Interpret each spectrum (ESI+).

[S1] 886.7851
549.4857 (59)(C35H65O4+)  551.5009 (23)  573.4858 (22)  575.5024 (1000)(C37H67O4+)  577.5173 (99)(C37H69O4+)  599.5019 (23)  601.5189 (31)  603.5325 (36)
613.4808 (29)  847.6755 (115)  857.7253 (102)  860.7330 (176)  869.7212 (178)
Level 3: TG 53:4 | C56H100O6 | [M+NH4]+. Retention 587 s.

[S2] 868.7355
261.2201 (16)(C18H29O+)  337.2720 (12)  547.4687 (8)  569.4539 (14)(C37H61O4+)  571.4702 (338)(C37H63O4+)  573.4853 (292)(C37H65O4+)  575.5005 (13)  595.4692 (10)
597.4853 (265)(C39H65O4+)  599.5005 (85)(C39H67O4+)  601.5136 (8)  758.5652 (9)  804.7006 (14)  833.6970 (24)(C55H93O5+ (loss of H2O + NH3))  851.7092 (228)(C55H95O6+ (loss of NH3))  854.7079 (30)
865.9440 (14)  868.7329 (1000)(C55H98NO6+ (precursor))
Lipid: TG 52:6 (C55H94O6, [M+NH4]+). Retention 589 s.

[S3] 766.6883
147.1158 (9)  161.1327 (11)  297.2424 (16)  313.2780 (9)  367.3367 (21)(C27H43+)  369.3507 (401)(C27H45+)  465.3933 (14)  467.4076 (206)(C29H55O4+)
493.4247 (289)(C31H57O4+)  495.4401 (113)(C31H59O4+)  521.4551 (150)(C33H61O4+)  523.4706 (41)(C33H63O4+)  549.4833 (120)  551.5038 (42)(C35H67O4+)  577.5167 (132)(C37H69O4+ (loss of C10H23NO2))  665.5840 (20)
682.6129 (77)(C45H80NO3+ (loss of C2H12O3))  766.6909 (1000)(C47H92NO6+ (precursor))
triacylglycerol; TG 44:1; C47H88O6; [M+NH4]+. Sum composition; the individual chains are not resolved. Retention 593 s.

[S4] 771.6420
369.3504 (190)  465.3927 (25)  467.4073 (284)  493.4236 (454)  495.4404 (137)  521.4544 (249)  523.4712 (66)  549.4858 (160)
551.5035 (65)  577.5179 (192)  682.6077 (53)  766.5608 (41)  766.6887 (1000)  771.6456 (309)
Not annotated. Retention 593 s.

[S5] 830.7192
263.2364 (27)  519.4390 (458)(C33H59O4+)  521.4553 (1000)(C33H61O4+)  531.4346 (21)  533.4556 (51)(C34H61O4+)  535.4706 (58)(C34H63O4+)  545.4528 (169)(C35H61O4+)  547.4702 (747)(C35H63O4+)
549.4847 (46)(C35H65O4+)  559.4687 (32)  571.4722 (27)  573.4861 (612)(C37H65O4+)  575.5021 (214)(C37H67O4+)  601.5162 (426)(C39H69O4+)  801.6945 (89)(C51H93O6+ (loss of CH3N))  813.6925 (26)
818.7197 (942)  830.7186 (750)(C52H96NO6+ (precursor))
Composition C52H96NO6+; not identified further. Likely class: Glycerolipids. Retention 594 s.

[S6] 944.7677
269.2259 (7)(C20H29+)  287.2366 (8)(C20H31O+)  337.2723 (16)(C21H37O3+)  339.2878 (9)(C21H39O3+)  597.4822 (9)  599.5016 (57)(C39H67O4+)  601.5155 (14)(C39H69O4+)  603.5327 (62)(C39H71O4+)
623.5013 (142)(C41H67O4+)  625.5165 (33)(C41H69O4+)  645.4822 (12)  647.5012 (25)(C43H67O4+)  649.5170 (9)(C43H69O4+)  897.7503 (12)  902.7185 (7)(C58H96NO6+ (loss of C3H6))  914.8069 (162)
927.7412 (41)(C61H99O6+ (loss of NH3))  944.7657 (1000)(C61H102NO6+ (precursor))
Level 3: TG 58:10 | C61H98O6 | [M+NH4]+. Retention 600 s.

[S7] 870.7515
261.2216 (32)  263.2374 (48)(C18H31O+)  311.2581 (22)  337.2741 (33)  571.4706 (209)(C37H63O4+)  573.4841 (1000)(C37H65O4+)  575.5003 (301)(C37H67O4+)  597.4858 (168)(C39H65O4+)
599.4996 (849)(C39H67O4+)  601.5148 (84)(C39H69O4+)  835.7141 (70)(C55H95O5+ (loss of H2O + NH3))  853.7230 (667)(C55H97O6+ (loss of NH3))  867.9615 (44)  870.7476 (985)(C55H100NO6+ (precursor))
triacylglycerol; TG 52:5; C55H96O6; [M+NH4]+. Retention 601 s.

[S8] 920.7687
269.2260 (9)(C20H29+)  287.2365 (13)(C20H31O+)  337.2733 (20)(C21H37O3+)  339.2890 (16)(C21H39O3+)  573.4857 (38)(C37H65O4+)  575.5015 (99)(C37H67O4+)  597.4848 (13)(C39H65O4+)  599.5014 (230)(C39H67O4+)
601.5166 (110)(C39H69O4+)  621.4854 (55)(C41H65O4+)  623.5013 (117)(C41H67O4+)  625.5161 (57)(C41H69O4+)  647.5002 (32)(C43H67O4+)  649.5155 (19)(C43H69O4+)  885.7268 (10)(C59H97O5+ (loss of H2O + NH3))  903.7397 (126)(C59H99O6+ (loss of NH3))
917.8102 (14)  920.7629 (1000)(C59H102NO6+ (precursor))
Level 3: TG 56:8 | C59H98O6 | [M+NH4]+. Retention 605 s.

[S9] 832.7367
533.4556 (59)(C34H61O4+)  535.4705 (172)(C34H63O4+)  537.4841 (33)(C34H65O4+)  547.4706 (49)(C35H63O4+)  549.4864 (15)(C35H65O4+)  550.5481 (6)  559.4709 (63)(C36H63O4+)  561.4852 (100)(C36H65O4+)
563.4983 (15)  573.4848 (105)(C37H65O4+)  575.5003 (82)(C37H67O4+)  577.5142 (7)  587.5004 (52)(C38H67O4+)  589.5132 (13)  601.5165 (23)(C39H69O4+)  797.6966 (8)(C52H93O5+ (loss of H2O + NH3))
815.7074 (33)(C52H95O6+ (loss of NH3))  832.7361 (1000)(C52H98NO6+ (precursor))
[M+NH4]+ of TG 49:3, C52H94O6 (rule-based lipid annotation). Retention 605 s.

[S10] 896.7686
261.2211 (60)(C18H29O+)  263.2366 (42)(C18H31O+)  317.2471 (21)  337.2730 (44)(C21H37O3+)  339.2886 (35)  573.4849 (65)(C37H65O4+)  575.5001 (76)(C37H67O4+)  597.4839 (597)(C39H65O4+)
599.4988 (920)  601.5140 (601)  603.5291 (30)  623.4993 (35)  625.5167 (70)(C41H69O4+)  861.7279 (108)(C57H97O5+ (loss of H2O + NH3))  875.7012 (146)  879.7362 (831)
893.8944 (58)  896.7621 (1000)(C57H102NO6+ (precursor))
The ion is best explained as C57H102NO6+. Retention 606 s.

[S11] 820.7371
211.2059 (21)  263.2372 (33)  265.2525 (22)  521.4529 (1000)(C33H61O4+)  523.4684 (804)(C33H63O4+)  547.4683 (910)(C35H63O4+)  549.4842 (847)(C35H65O4+)  575.4993 (888)(C37H67O4+)
577.5158 (295)(C37H69O4+)  603.5324 (297)(C39H71O4+)  803.7078 (91)(C51H95O6+ (loss of NH3))  818.1060 (47)  820.7312 (842)(C51H98NO6+ (precursor))
Level 3: TG 48:2 | C51H94O6 | [M+NH4]+. Retention 609 s.

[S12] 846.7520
237.2212 (21)  263.2369 (54)(C18H31O+)  265.2527 (24)  547.4681 (1000)(C35H63O4+)  549.4836 (914)  573.4839 (701)(C37H65O4+)  575.4988 (988)  577.5147 (37)
601.5145 (783)  603.5303 (79)(C39H71O4+)  811.7122 (44)(C53H95O5+ (loss of H2O + NH3))  829.7236 (281)(C53H97O6+ (loss of NH3))  844.0383 (51)  846.7468 (853)(C53H100NO6+ (precursor))
Lipid: TG 50:3 (C53H96O6, [M+NH4]+). Retention 609 s.

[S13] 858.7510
547.4704 (69)(C35H63O4+)  548.4722 (117)  549.4850 (109)(C35H65O4+)  550.4891 (182)  559.4700 (56)(C36H63O4+)  561.4859 (178)(C36H65O4+)  563.5013 (57)(C36H67O4+)  573.4846 (89)(C37H65O4+)
574.4875 (113)  575.4998 (80)(C37H67O4+)  576.5038 (128)  585.4852 (30)(C38H65O4+)  587.5018 (26)(C38H67O4+)  599.5003 (98)(C39H67O4+)  601.5165 (141)(C39H69O4+)  602.5191 (128)
841.7247 (59)(C54H97O6+ (loss of NH3))  858.7501 (1000)(C54H100NO6+ (precursor))
Lipid: TG 51:4 (C54H96O6, [M+NH4]+). Retention 611 s.

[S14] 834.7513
263.2357 (5)  535.4703 (114)(C34H63O4+)  537.4865 (184)(C34H65O4+)  547.4702 (21)(C35H63O4+)  549.4857 (50)(C35H65O4+)  561.4864 (212)(C36H65O4+)  563.5014 (81)(C36H67O4+)  575.5021 (190)(C37H67O4+)
577.5168 (53)(C37H69O4+)  589.5165 (39)(C38H69O4+)  603.5330 (9)(C39H71O4+)  817.7230 (10)(C52H97O6+ (loss of NH3))  832.0769 (7)  834.7516 (1000)(C52H100NO6+ (precursor))
triacylglycerol; TG 49:2; C52H96O6; [M+NH4]+. Only the total of carbons and double bonds is known. Retention 618 s.

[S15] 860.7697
263.2361 (7)  339.2882 (10)  561.4858 (234)(C36H65O4+)  563.5015 (263)(C36H67O4+)  565.5154 (7)  573.4843 (24)(C37H65O4+)  575.5016 (111)(C37H67O4+)  577.5164 (16)(C37H69O4+)
587.5013 (119)(C38H67O4+)  589.5160 (39)(C38H69O4+)  601.5169 (183)(C39H69O4+)  603.5317 (64)(C39H71O4+)  825.7284 (6)  843.7391 (39)(C54H99O6+ (loss of NH3))  858.0056 (8)  860.7645 (1000)(C54H102NO6+ (precursor))
Level 3: TG 51:3 | C54H98O6 | [M+NH4]+. Retention 622 s.

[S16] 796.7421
495.4396 (49)(C31H59O4+)  523.4694 (867)(C33H63O4+)  549.4825 (597)  551.5029 (367)(C35H67O4+)  579.5212 (22)  796.7390 (1000)(C49H98NO6+ (precursor))
Lipid: TG 46:0 (C49H94O6, [M+NH4]+). Retention 623 s.

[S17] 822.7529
523.4699 (634)(C33H63O4+)  549.4850 (805)(C35H65O4+)  551.5024 (196)(C35H67O4+)  577.5167 (519)(C37H69O4+)  796.7346 (21)  822.7492 (1000)(C51H100NO6+ (precursor))
triacylglycerol; TG 48:1; C51H96O6; [M+NH4]+. Only the total of carbons and double bonds is known. Retention 624 s.

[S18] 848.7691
239.2365 (26)  263.2363 (32)  313.2729 (35)  547.4694 (26)  549.4836 (900)  551.4995 (754)(C35H67O4+)  573.6631 (21)  575.4988 (926)
577.5144 (612)  603.5318 (339)(C39H71O4+)  831.7405 (74)(C53H99O6+ (loss of NH3))  846.0436 (45)  848.7629 (1000)(C53H102NO6+ (precursor))
triacylglycerol; TG 50:2; C53H98O6; [M+NH4]+. Retention 626 s.

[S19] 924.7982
203.1788 (16)(C15H23+)  269.2259 (17)(C20H29+)  287.2362 (28)(C20H31O+)  339.2886 (21)(C21H39O3+)  575.5009 (16)(C37H67O4+)  577.5168 (88)(C37H69O4+)  601.5164 (24)(C39H69O4+)  603.5327 (361)(C39H71O4+)
613.8896 (64)  614.8940 (62)  623.5010 (55)(C41H67O4+)  625.5176 (138)(C41H69O4+)  627.5327 (69)(C41H71O4+)  651.5332 (55)(C43H71O4+)  907.7719 (121)(C59H103O6+ (loss of NH3))  918.3472 (16)
919.3528 (46)  924.7953 (1000)(C59H106NO6+ (precursor))
triacylglycerol; TG 56:6; C59H102O6; [M+NH4]+. Retention 627 s.

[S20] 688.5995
135.1169 (27)  147.1164 (28)  161.1320 (37)  367.3387 (24)  369.3516 (1000)(C27H45+)  575.5016 (234)  603.5296 (233)  688.6005 (214)(C47H78NO2+ (precursor))
[M+NH4]+ of CE 20:5, C47H74O2 (rule-based lipid annotation). Retention 629 s.

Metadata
Source: Homo sapiens
Study design: Human plasma lipidomics after dietary interventions: a saturated versus monounsaturated fat diet for 4 weeks, or overfeeding for 2 weeks. Runs are mostly individual plasma samples plus reference pooled samples.
This injection: material: plasma
Dataset: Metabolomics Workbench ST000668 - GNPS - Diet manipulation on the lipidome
